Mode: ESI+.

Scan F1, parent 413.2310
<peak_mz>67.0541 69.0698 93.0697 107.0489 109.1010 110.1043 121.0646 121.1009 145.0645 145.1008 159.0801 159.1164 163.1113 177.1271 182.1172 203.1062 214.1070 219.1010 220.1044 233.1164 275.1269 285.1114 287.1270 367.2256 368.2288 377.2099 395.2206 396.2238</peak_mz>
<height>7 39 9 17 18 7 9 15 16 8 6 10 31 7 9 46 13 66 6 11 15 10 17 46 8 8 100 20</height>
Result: Fragment formulas: 395.2206 C25H31O4+, 367.2256 C24H31O3+, 219.1010 C13H15O3+, 203.1062 C13H15O2+. The ion is C25H33O5+. Retention time: 6.0 min.

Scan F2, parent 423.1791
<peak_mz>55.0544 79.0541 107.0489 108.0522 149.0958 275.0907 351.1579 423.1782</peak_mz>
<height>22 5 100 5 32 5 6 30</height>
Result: Fragments: 351.1579 C22H23O4+, 275.0907 C15H15O5+, 149.0958 C10H13O+, 107.0489 C7H7O+, 79.0541 C6H7+, 55.0544 C4H7+. The ion is C25H27O6+. Retention time: 6.1 min.

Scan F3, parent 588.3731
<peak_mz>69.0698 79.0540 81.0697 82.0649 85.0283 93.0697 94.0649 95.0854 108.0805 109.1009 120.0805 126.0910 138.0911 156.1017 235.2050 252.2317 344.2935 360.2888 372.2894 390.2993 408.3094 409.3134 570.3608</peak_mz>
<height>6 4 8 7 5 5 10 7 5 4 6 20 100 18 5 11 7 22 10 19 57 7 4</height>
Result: Likely formula C30H53NO10 ([M+H]+, ion C30H54NO10+). Retention time: 6.1 min.

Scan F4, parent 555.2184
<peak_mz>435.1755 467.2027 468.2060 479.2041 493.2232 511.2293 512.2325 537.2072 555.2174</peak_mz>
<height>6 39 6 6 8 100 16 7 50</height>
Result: Likely formula C28H36O10 ([M+Na]+, ion C28H36NaO10+). Retention time: 6.2 min.

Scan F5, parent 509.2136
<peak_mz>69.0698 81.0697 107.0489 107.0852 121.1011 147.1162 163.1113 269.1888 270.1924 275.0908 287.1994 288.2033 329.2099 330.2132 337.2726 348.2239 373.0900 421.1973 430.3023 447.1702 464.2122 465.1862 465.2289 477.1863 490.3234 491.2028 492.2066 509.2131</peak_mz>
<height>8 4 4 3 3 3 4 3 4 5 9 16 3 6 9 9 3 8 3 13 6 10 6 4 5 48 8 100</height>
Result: Fragment formulas: 491.2028 C27H32NaO7+, 465.1862 C25H30NaO7+, 421.1973 C24H30NaO5+, 287.1994 C19H27O2+, 275.0908 C15H15O5+, 69.0698 C5H9+. Likely formula C27H34O8 ([M+Na]+, ion C27H34NaO8+). Retention time: 6.2 min.

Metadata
Study organism: Alternaria
Mass spectrometer: Q Exactive
Run details: method: C18 reverse phase, positive ESI, Q Exactive; extract: ethyl acetate
Data set: Chemical and Genetic Fungal Diversity
